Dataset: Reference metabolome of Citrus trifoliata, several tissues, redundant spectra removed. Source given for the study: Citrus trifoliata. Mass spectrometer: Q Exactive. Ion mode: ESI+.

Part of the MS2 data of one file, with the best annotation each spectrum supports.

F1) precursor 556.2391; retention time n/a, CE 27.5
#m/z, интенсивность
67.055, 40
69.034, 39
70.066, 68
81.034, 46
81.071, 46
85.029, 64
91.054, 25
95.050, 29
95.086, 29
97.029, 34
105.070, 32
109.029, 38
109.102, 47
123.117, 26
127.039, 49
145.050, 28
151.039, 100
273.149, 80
The ion is C26H38NO12+. Estimated probability 0.99.
Fragment ions: 273.149 C17H21O3+ | 151.039 C8H7O3+ | 145.050 C6H9O4+ | 127.039 C6H7O3+ | 123.117 C9H15+ | 109.102 C8H13+ | 109.029 C6H5O2+ | 105.070 C8H9+ | 97.029 C5H5O2+ | 95.086 C7H11+ | 95.050 C6H7O+ | 91.054 C7H7+ | 85.029 C4H5O2+ | 81.071 C6H9+ | 81.034 C5H5O+ | 69.034 C4H5O+ | 67.055 C5H7+

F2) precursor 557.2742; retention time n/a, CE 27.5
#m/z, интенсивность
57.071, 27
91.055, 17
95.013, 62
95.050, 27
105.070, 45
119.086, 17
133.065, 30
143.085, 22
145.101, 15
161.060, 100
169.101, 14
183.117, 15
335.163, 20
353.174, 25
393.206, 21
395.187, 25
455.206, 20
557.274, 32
Ion C31H41O9+, likely [M+H]+ of C31H40O9; structure open. Estimated probability 0.94.
Fragment ions: 557.274 C31H41O9+ (precursor) | 455.206 C26H31O7+ | 395.187 C24H27O5+ | 393.206 C25H29O4+ | 353.174 C22H25O4+ | 183.117 C14H15+ | 169.101 C13H13+ | 161.060 C10H9O2+ | 145.101 C11H13+ | 143.085 C11H11+ | 133.065 C9H9O+ | 119.086 C9H11+ | 105.070 C8H9+ | 95.050 C6H7O+ | 95.013 C5H3O2+ | 91.055 C7H7+ | 57.071 C4H9+

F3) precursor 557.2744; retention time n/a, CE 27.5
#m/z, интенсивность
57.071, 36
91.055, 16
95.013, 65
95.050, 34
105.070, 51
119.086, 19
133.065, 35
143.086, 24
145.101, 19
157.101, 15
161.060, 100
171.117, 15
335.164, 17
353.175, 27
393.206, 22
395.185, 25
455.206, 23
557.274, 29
Ion C31H41O9+, likely [M+H]+ of C31H40O9; structure open. Estimated probability 0.94.
Fragment ions: 557.274 C31H41O9+ (precursor) | 455.206 C26H31O7+ | 395.185 C24H27O5+ | 393.206 C25H29O4+ | 353.175 C22H25O4+ | 335.164 C22H23O3+ | 171.117 C13H15+ | 161.060 C10H9O2+ | 157.101 C12H13+ | 145.101 C11H13+ | 143.086 C11H11+ | 133.065 C9H9O+ | 119.086 C9H11+ | 105.070 C8H9+ | 95.050 C6H7O+ | 95.013 C5H3O2+ | 91.055 C7H7+ | 57.071 C4H9+

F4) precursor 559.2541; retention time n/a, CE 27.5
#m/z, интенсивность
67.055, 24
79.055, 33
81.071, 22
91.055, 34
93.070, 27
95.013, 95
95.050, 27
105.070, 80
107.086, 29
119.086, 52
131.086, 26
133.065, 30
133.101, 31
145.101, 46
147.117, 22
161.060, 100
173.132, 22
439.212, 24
Ion C30H39O10+, likely [M+H]+ of C30H38O10; structure open. Estimated probability 0.91.
Structure candidates for C30H38O10 [M+H]+, most likely first: 0.22 CC(=O)OC1CC(=O)OC(C)(C)C2CC(OC(C)=O)C3(C)C(CCC4(C)C(c5ccoc5)OC(=O)C5OC543)C12C | 0.78 other
Fragment ions: 439.212 C26H31O6+ | 173.132 C13H17+ | 161.060 C10H9O2+ | 147.117 C11H15+ | 145.101 C11H13+ | 133.101 C10H13+ | 133.065 C9H9O+ | 131.086 C10H11+ | 119.086 C9H11+ | 107.086 C8H11+ | 105.070 C8H9+ | 95.050 C6H7O+ | 95.013 C5H3O2+ | 93.070 C7H9+ | 91.055 C7H7+ | 81.071 C6H9+ | 79.055 C6H7+ | 67.055 C5H7+

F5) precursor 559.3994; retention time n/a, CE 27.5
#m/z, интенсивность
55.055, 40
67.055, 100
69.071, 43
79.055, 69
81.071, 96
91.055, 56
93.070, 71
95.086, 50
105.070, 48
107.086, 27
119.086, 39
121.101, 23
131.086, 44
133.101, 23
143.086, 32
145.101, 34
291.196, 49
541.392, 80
The ion is C34H55O6+. Estimated probability 0.99.
Fragment ions: 291.196 C18H27O3+ | 145.101 C11H13+ | 143.086 C11H11+ | 133.101 C10H13+ | 131.086 C10H11+ | 121.101 C9H13+ | 119.086 C9H11+ | 107.086 C8H11+ | 105.070 C8H9+ | 95.086 C7H11+ | 93.070 C7H9+ | 91.055 C7H7+ | 81.071 C6H9+ | 79.055 C6H7+ | 69.071 C5H9+ | 67.055 C5H7+ | 55.055 C4H7+

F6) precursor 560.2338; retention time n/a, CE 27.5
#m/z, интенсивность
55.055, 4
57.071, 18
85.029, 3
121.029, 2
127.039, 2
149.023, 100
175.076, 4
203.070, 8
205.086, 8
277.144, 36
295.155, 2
Ion C25H38NO13+, likely [M+NH4]+ of C25H34O13; structure open. Estimated probability 0.98.
Fragment ions: 277.144 C16H21O4+ | 205.086 C12H13O3+ | 203.070 C12H11O3+ | 149.023 C8H5O3+ | 57.071 C4H9+ | 55.055 C4H7+

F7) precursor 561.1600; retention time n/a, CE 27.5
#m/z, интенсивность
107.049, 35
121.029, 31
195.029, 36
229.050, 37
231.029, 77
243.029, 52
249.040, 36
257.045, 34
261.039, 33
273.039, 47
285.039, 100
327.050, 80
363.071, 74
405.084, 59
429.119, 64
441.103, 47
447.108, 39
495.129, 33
Best formula C27H28O13 as [M+H]+; not identified further.
Fragment ions: 495.129 C26H23O10+ (CH6O3 lost) | 447.108 C25H19O8+ | 441.103 C19H21O12+ | 429.119 C22H21O9+ | 363.071 C17H15O9+ | 327.050 C17H11O7+ | 285.039 C15H9O6+ | 273.039 C14H9O6+ | 261.039 C13H9O6+ | 257.045 C14H9O5+ | 249.040 C12H9O6+ | 243.029 C13H7O5+ | 231.029 C12H7O5+ | 229.050 C13H9O4+ | 195.029 C9H7O5+ | 121.029 C7H5O2+ | 107.049 C7H7O+

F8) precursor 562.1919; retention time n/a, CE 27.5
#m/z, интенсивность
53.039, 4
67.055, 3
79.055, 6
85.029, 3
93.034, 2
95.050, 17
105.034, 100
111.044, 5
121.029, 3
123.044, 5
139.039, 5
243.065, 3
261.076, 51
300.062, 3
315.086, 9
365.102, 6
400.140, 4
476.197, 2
Ion C27H32NO12+, likely [M+NH4]+ of C27H28O12; structure open. Estimated probability 0.99.
Fragment ions: 365.102 C21H17O6+ | 315.086 C17H15O6+ | 261.076 C14H13O5+ | 139.039 C7H7O3+ | 123.044 C7H7O2+ | 111.044 C6H7O2+ | 105.034 C7H5O+ | 95.050 C6H7O+ | 79.055 C6H7+ | 53.039 C4H5+

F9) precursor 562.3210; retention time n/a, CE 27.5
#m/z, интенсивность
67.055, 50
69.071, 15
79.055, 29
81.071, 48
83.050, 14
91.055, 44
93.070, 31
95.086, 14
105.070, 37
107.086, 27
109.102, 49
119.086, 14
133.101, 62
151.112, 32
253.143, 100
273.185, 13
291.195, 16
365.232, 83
Ion C27H48NO11+, likely [M+NH4]+ of C27H44O11; structure open. Estimated probability 0.99.
Fragment ions: 365.232 C21H33O5+ | 291.195 C18H27O3+ | 273.185 C18H25O2+ | 253.143 C14H21O4+ | 151.112 C10H15O+ | 133.101 C10H13+ | 119.086 C9H11+ | 109.102 C8H13+ | 107.086 C8H11+ | 105.070 C8H9+ | 95.086 C7H11+ | 93.070 C7H9+ | 91.055 C7H7+ | 83.050 C5H7O+ | 81.071 C6H9+ | 79.055 C6H7+ | 69.071 C5H9+ | 67.055 C5H7+

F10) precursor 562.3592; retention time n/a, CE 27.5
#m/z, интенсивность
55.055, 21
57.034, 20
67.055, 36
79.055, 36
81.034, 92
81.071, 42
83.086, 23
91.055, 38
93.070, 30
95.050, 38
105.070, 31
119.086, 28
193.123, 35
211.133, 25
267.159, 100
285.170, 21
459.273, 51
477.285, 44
Ion C28H52NO10+, likely [M+NH4]+ of C28H48O10; structure open. Estimated probability 0.98.
Fragment ions: 477.285 C27H41O7+ (CH11NO3 lost) | 459.273 C27H39O6+ | 285.170 C15H25O5+ | 267.159 C15H23O4+ | 211.133 C12H19O3+ | 193.123 C12H17O2+ | 119.086 C9H11+ | 105.070 C8H9+ | 95.050 C6H7O+ | 93.070 C7H9+ | 91.055 C7H7+ | 83.086 C6H11+ | 81.071 C6H9+ | 81.034 C5H5O+ | 79.055 C6H7+ | 67.055 C5H7+ | 57.034 C3H5O+ | 55.055 C4H7+

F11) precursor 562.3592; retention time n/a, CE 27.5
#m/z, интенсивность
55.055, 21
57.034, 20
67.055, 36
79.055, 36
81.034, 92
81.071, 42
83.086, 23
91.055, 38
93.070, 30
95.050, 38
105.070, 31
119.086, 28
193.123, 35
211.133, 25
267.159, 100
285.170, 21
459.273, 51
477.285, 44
Ion C28H52NO10+, likely [M+NH4]+ of C28H48O10; structure open. Estimated probability 0.98.
Fragment ions: 477.285 C27H41O7+ (CH11NO3 lost) | 459.273 C27H39O6+ | 285.170 C15H25O5+ | 267.159 C15H23O4+ | 211.133 C12H19O3+ | 193.123 C12H17O2+ | 119.086 C9H11+ | 105.070 C8H9+ | 95.050 C6H7O+ | 93.070 C7H9+ | 91.055 C7H7+ | 83.086 C6H11+ | 81.071 C6H9+ | 81.034 C5H5O+ | 79.055 C6H7+ | 67.055 C5H7+ | 57.034 C3H5O+ | 55.055 C4H7+

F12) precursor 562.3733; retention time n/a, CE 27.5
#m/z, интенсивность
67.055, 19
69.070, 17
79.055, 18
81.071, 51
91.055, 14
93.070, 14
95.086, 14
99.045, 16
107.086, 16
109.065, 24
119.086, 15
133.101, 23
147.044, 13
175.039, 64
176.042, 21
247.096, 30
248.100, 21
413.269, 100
The ion is C32H52NO7+. Estimated probability 0.92.
Fragment ions: 413.269 C26H37O4+ | 247.096 C14H15O4+ | 175.039 C10H7O3+ | 147.044 C9H7O2+ | 133.101 C10H13+ | 119.086 C9H11+ | 109.065 C7H9O+ | 107.086 C8H11+ | 99.045 C5H7O2+ | 95.086 C7H11+ | 93.070 C7H9+ | 91.055 C7H7+ | 81.071 C6H9+ | 79.055 C6H7+ | 69.070 C5H9+ | 67.055 C5H7+

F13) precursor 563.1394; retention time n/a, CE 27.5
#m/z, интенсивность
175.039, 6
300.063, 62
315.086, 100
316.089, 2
Ion C26H27O14+, likely [M+H]+ of C26H26O14; structure open. Estimated probability 0.98.
Fragment ions: 315.086 C17H15O6+ | 300.063 C16H12O6+• | 175.039 C10H7O3+

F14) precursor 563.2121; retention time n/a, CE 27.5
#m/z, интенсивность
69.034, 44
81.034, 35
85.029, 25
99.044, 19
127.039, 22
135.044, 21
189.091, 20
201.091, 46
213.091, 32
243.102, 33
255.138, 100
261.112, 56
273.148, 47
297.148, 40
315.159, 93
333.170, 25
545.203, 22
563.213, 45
Precursor ion composition C28H35O12+; no structure assigned.
Fragment ions: 563.213 C28H35O12+ (precursor) | 545.203 C28H33O11+ (H2O lost) | 333.170 C19H25O5+ | 315.159 C19H23O4+ | 297.148 C19H21O3+ | 273.148 C17H21O3+ | 261.112 C15H17O4+ | 255.138 C17H19O2+ | 243.102 C15H15O3+ | 213.091 C14H13O2+ | 201.091 C13H13O2+ | 189.091 C12H13O2+ | 135.044 C8H7O2+ | 127.039 C6H7O3+ | 99.044 C5H7O2+ | 85.029 C4H5O2+ | 81.034 C5H5O+ | 69.034 C4H5O+

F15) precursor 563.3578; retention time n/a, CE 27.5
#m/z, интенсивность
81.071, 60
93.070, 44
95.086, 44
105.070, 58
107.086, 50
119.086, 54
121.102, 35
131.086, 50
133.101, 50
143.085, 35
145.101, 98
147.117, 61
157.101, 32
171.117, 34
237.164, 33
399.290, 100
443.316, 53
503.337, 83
Ion C32H51O8+, likely [M+H]+ of C32H50O8; structure open. Estimated probability 0.84.
Structure candidates for C32H50O8 [M+H]+, most likely first: 0.07 CC(=O)OC1CC2C(CCC3CC4(CCC32C)OOC2(CCCCC2)OO4)C2CCC(C(C)CCC(=O)O)C12C | 0.03 CC(=O)OC1CC2CC3(CCC2(C)C2CCC4(C)C(C(C)CCC(=O)O)CCC4C12)OOC1(CCCCC1)OO3 | 0.90 other
Fragment ions: 503.337 C30H47O6+ (C2H4O2 lost) | 443.316 C28H43O4+ | 399.290 C26H39O3+ | 237.164 C18H21+ | 171.117 C13H15+ | 157.101 C12H13+ | 147.117 C11H15+ | 145.101 C11H13+ | 143.085 C11H11+ | 133.101 C10H13+ | 131.086 C10H11+ | 121.102 C9H13+ | 119.086 C9H11+ | 107.086 C8H11+ | 105.070 C8H9+ | 95.086 C7H11+ | 93.070 C7H9+ | 81.071 C6H9+

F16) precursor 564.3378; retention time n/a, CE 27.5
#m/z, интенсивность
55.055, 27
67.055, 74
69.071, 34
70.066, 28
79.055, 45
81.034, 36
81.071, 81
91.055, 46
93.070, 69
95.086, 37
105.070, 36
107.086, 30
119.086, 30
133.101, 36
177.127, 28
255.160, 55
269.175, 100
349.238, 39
The ion is C27H50NO11+. Estimated probability 0.95.
Fragment ions: 269.175 C15H25O4+ | 255.160 C14H23O4+ | 177.127 C12H17O+ | 133.101 C10H13+ | 119.086 C9H11+ | 107.086 C8H11+ | 105.070 C8H9+ | 95.086 C7H11+ | 93.070 C7H9+ | 91.055 C7H7+ | 81.071 C6H9+ | 81.034 C5H5O+ | 79.055 C6H7+ | 69.071 C5H9+ | 67.055 C5H7+ | 55.055 C4H7+

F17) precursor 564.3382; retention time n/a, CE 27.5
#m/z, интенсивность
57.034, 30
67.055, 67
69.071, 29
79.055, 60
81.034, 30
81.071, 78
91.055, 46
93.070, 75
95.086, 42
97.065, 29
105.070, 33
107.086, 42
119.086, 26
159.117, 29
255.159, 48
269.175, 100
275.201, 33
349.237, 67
Ion C27H50NO11+, likely [M+NH4]+ of C27H46O11; structure open. Estimated probability 0.95.
Fragment ions: 275.201 C18H27O2+ | 269.175 C15H25O4+ | 255.159 C14H23O4+ | 159.117 C12H15+ | 119.086 C9H11+ | 107.086 C8H11+ | 105.070 C8H9+ | 97.065 C6H9O+ | 95.086 C7H11+ | 93.070 C7H9+ | 91.055 C7H7+ | 81.071 C6H9+ | 81.034 C5H5O+ | 79.055 C6H7+ | 69.071 C5H9+ | 67.055 C5H7+ | 57.034 C3H5O+

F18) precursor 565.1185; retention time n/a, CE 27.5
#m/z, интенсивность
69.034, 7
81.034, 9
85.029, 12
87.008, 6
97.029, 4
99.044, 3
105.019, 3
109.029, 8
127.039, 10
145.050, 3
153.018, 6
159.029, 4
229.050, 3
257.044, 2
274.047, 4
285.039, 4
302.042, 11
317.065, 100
[M+H]+ of C25H24O15: Isorhamnetin 3-(6''-malonylglucoside), COc1cc(-c2oc3cc(O)cc(O)c3c(=O)c2OC2OC(COC(=O)CC(=O)O)C(O)C(O)C2O)ccc1O, or an isomer much like it. Estimated probability 0.91.
Structure candidates for C25H24O15 [M+H]+, most likely first: 0.48 Isorhamnetin 3-(6''-malonylglucoside), COc1cc(-c2oc3cc(O)cc(O)c3c(=O)c2OC2OC(COC(=O)CC(=O)O)C(O)C(O)C2O)ccc1O | 0.52 other
Fragment ions: 317.065 C16H13O7+ | 302.042 C15H10O7+• | 285.039 C15H9O6+ | 159.029 C6H7O5+ | 153.018 C7H5O4+ | 127.039 C6H7O3+ | 109.029 C6H5O2+ | 97.029 C5H5O2+ | 87.008 C3H3O3+ | 85.029 C4H5O2+ | 81.034 C5H5O+ | 69.034 C4H5O+

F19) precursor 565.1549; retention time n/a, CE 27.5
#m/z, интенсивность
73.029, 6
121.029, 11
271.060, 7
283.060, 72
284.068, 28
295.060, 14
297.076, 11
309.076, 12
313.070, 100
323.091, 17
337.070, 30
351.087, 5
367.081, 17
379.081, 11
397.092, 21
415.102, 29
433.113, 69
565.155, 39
Ion C26H29O14+, likely [M+H]+ of C26H28O14; structure open. Estimated probability 0.95.
Structure candidates for C26H28O14 [M+H]+, most likely first: 0.34 O=c1cc(-c2ccc(O)cc2)oc2c(C3OC(CO)C(O)C(O)C3OC3OCC(O)C(O)C3O)c(O)cc(O)c12 | 0.13 Isovitexin 2''-O-arabinoside, O=c1cc(-c2ccc(O)cc2)oc2cc(O)c(C3OC(CO)C(O)C(O)C3OC3OCC(O)C(O)C3O)c(O)c12 | 0.53 other
Fragment ions: 565.155 C26H29O14+ (precursor) | 433.113 C21H21O10+ | 415.102 C21H19O9+ | 397.092 C21H17O8+ | 367.081 C20H15O7+ | 351.087 C20H15O6+ | 337.070 C19H13O6+ | 323.091 C19H15O5+ | 313.070 C17H13O6+ | 309.076 C18H13O5+ | 297.076 C17H13O5+ | 295.060 C17H11O5+ | 284.068 C16H12O5+• | 283.060 C16H11O5+ | 271.060 C15H11O5+ | 121.029 C7H5O2+ | 73.029 C3H5O2+

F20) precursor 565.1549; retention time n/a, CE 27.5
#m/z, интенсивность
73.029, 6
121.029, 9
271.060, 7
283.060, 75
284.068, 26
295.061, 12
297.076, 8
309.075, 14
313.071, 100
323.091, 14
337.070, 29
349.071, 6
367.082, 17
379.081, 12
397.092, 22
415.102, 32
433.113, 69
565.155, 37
Ion C26H29O14+, likely [M+H]+ of C26H28O14; structure open. Estimated probability 0.95.
Structure candidates for C26H28O14 [M+H]+, most likely first: 0.34 O=c1cc(-c2ccc(O)cc2)oc2c(C3OC(CO)C(O)C(O)C3OC3OCC(O)C(O)C3O)c(O)cc(O)c12 | 0.13 Isovitexin 2''-O-arabinoside, O=c1cc(-c2ccc(O)cc2)oc2cc(O)c(C3OC(CO)C(O)C(O)C3OC3OCC(O)C(O)C3O)c(O)c12 | 0.53 other
Fragment ions: 565.155 C26H29O14+ (precursor) | 433.113 C21H21O10+ | 415.102 C21H19O9+ | 397.092 C21H17O8+ | 367.082 C20H15O7+ | 337.070 C19H13O6+ | 313.071 C17H13O6+ | 309.075 C18H13O5+ | 297.076 C17H13O5+ | 295.061 C17H11O5+ | 284.068 C16H12O5+• | 283.060 C16H11O5+ | 271.060 C15H11O5+ | 121.029 C7H5O2+ | 73.029 C3H5O2+

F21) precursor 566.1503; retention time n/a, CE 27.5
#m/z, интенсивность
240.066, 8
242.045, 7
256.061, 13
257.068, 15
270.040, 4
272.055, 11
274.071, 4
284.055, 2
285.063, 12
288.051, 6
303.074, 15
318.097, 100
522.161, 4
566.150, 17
The ion is C25H28NO14+. Estimated probability 0.95.
Fragment ions: 566.150 C25H28NO14+ (precursor) | 522.161 C24H28NO12+ (CO2 lost) | 318.097 C16H16NO6+ | 303.074 C15H13NO6+• | 288.051 C14H10NO6+ | 285.063 C15H11NO5+• | 272.055 C14H10NO5+ | 270.040 C14H8NO5+ | 257.068 C14H11NO4+• | 256.061 C14H10NO4+ | 242.045 C13H8NO4+ | 240.066 C14H10NO3+

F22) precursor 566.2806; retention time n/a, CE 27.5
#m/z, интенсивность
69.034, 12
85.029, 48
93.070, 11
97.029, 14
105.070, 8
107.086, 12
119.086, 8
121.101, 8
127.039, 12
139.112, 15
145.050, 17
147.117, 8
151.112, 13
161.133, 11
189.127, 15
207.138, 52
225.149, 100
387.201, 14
Ion C25H44NO13+, likely [M+NH4]+ of C25H40O13; structure open. Estimated probability 0.97.
Fragment ions: 387.201 C19H31O8+ | 225.149 C13H21O3+ | 207.138 C13H19O2+ | 189.127 C13H17O+ | 161.133 C12H17+ | 151.112 C10H15O+ | 147.117 C11H15+ | 145.050 C6H9O4+ | 139.112 C9H15O+ | 127.039 C6H7O3+ | 121.101 C9H13+ | 119.086 C9H11+ | 107.086 C8H11+ | 105.070 C8H9+ | 97.029 C5H5O2+ | 93.070 C7H9+ | 85.029 C4H5O2+ | 69.034 C4H5O+

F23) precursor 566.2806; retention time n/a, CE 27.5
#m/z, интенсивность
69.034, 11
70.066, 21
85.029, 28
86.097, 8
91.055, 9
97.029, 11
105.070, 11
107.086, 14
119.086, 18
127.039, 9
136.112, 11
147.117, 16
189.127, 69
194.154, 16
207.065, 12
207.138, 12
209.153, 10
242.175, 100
The ion is C25H44NO13+. Estimated probability 0.96.
Fragment ions: 242.175 C13H24NO3+ | 209.153 C13H21O2+ | 207.138 C13H19O2+ | 207.065 C11H11O4+ | 194.154 C12H20NO+ | 189.127 C13H17O+ | 147.117 C11H15+ | 136.112 C9H14N+ | 127.039 C6H7O3+ | 119.086 C9H11+ | 107.086 C8H11+ | 105.070 C8H9+ | 97.029 C5H5O2+ | 91.055 C7H7+ | 86.097 C5H12N+ | 85.029 C4H5O2+ | 70.066 C4H8N+ | 69.034 C4H5O+

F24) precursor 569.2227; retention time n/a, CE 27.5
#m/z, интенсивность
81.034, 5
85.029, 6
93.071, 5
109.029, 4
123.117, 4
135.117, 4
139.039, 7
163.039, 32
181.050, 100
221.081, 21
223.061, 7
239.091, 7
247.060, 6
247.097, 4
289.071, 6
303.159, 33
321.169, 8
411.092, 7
Ion C27H37O13+, likely [M+H]+ of C27H36O13; structure open. Estimated probability 0.82.
Fragment ions: 411.092 C18H19O11+ | 321.169 C18H25O5+ | 303.159 C18H23O4+ | 289.071 C15H13O6+ | 247.097 C14H15O4+ | 247.060 C13H11O5+ | 239.091 C12H15O5+ | 223.061 C11H11O5+ | 221.081 C12H13O4+ | 181.050 C9H9O4+ | 163.039 C9H7O3+ | 139.039 C7H7O3+ | 135.117 C10H15+ | 123.117 C9H15+ | 93.071 C7H9+ | 85.029 C4H5O2+ | 81.034 C5H5O+

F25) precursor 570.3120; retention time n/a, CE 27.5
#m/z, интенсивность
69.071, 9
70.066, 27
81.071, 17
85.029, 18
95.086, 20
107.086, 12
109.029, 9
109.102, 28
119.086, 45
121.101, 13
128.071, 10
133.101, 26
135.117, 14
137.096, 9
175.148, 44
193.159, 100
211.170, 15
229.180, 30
The ion is C25H48NO13+. Estimated probability 1.00.
Fragment ions: 229.180 C13H25O3+ | 211.170 C13H23O2+ | 193.159 C13H21O+ | 175.148 C13H19+ | 137.096 C9H13O+ | 135.117 C10H15+ | 133.101 C10H13+ | 121.101 C9H13+ | 119.086 C9H11+ | 109.102 C8H13+ | 109.029 C6H5O2+ | 107.086 C8H11+ | 95.086 C7H11+ | 85.029 C4H5O2+ | 81.071 C6H9+ | 69.071 C5H9+

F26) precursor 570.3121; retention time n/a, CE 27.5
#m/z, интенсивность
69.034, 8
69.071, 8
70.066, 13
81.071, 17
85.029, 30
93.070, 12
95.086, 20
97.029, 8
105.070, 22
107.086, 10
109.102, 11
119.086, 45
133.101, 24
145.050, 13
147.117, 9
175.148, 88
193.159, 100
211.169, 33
Ion C25H48NO13+, likely [M+NH4]+ of C25H44O13; structure open. Estimated probability 0.97.
Fragment ions: 211.169 C13H23O2+ | 193.159 C13H21O+ | 175.148 C13H19+ | 147.117 C11H15+ | 145.050 C6H9O4+ | 133.101 C10H13+ | 119.086 C9H11+ | 109.102 C8H13+ | 107.086 C8H11+ | 105.070 C8H9+ | 97.029 C5H5O2+ | 95.086 C7H11+ | 93.070 C7H9+ | 85.029 C4H5O2+ | 81.071 C6H9+ | 69.071 C5H9+ | 69.034 C4H5O+

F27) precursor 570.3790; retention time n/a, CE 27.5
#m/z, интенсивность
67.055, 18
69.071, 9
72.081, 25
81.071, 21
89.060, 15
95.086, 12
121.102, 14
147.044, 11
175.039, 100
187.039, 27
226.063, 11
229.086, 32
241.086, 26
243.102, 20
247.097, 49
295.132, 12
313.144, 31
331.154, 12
The ion is C34H52NO6+. Estimated probability 0.98.
Fragment ions: 331.154 C19H23O5+ | 313.144 C19H21O4+ | 295.132 C19H19O3+ | 247.097 C14H15O4+ | 243.102 C15H15O3+ | 241.086 C15H13O3+ | 229.086 C14H13O3+ | 226.063 C14H10O3+• | 187.039 C11H7O3+ | 175.039 C10H7O3+ | 147.044 C9H7O2+ | 121.102 C9H13+ | 95.086 C7H11+ | 81.071 C6H9+ | 69.071 C5H9+ | 67.055 C5H7+

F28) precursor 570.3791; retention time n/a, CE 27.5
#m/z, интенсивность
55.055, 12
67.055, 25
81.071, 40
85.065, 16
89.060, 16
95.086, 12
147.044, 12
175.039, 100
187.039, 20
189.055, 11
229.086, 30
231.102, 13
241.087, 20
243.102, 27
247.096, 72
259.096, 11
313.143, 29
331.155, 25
Ion C34H52NO6+, likely [M+NH4]+ of C34H48O6; structure open. Estimated probability 0.97.
Fragment ions: 331.155 C19H23O5+ | 313.143 C19H21O4+ | 259.096 C15H15O4+ | 247.096 C14H15O4+ | 243.102 C15H15O3+ | 241.087 C15H13O3+ | 231.102 C14H15O3+ | 229.086 C14H13O3+ | 189.055 C11H9O3+ | 187.039 C11H7O3+ | 175.039 C10H7O3+ | 147.044 C9H7O2+ | 95.086 C7H11+ | 85.065 C5H9O+ | 81.071 C6H9+ | 67.055 C5H7+ | 55.055 C4H7+

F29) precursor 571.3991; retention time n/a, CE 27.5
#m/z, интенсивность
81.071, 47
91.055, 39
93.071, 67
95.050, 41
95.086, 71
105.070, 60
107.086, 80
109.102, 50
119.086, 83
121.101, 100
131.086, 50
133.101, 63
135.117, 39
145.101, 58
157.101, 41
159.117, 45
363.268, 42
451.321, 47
The ion is C35H55O6+. Estimated probability 1.00.
Fragment ions: 451.321 C30H43O3+ | 363.268 C26H35O+ | 159.117 C12H15+ | 157.101 C12H13+ | 145.101 C11H13+ | 135.117 C10H15+ | 133.101 C10H13+ | 131.086 C10H11+ | 121.101 C9H13+ | 119.086 C9H11+ | 109.102 C8H13+ | 107.086 C8H11+ | 105.070 C8H9+ | 95.086 C7H11+ | 95.050 C6H7O+ | 93.071 C7H9+ | 91.055 C7H7+ | 81.071 C6H9+
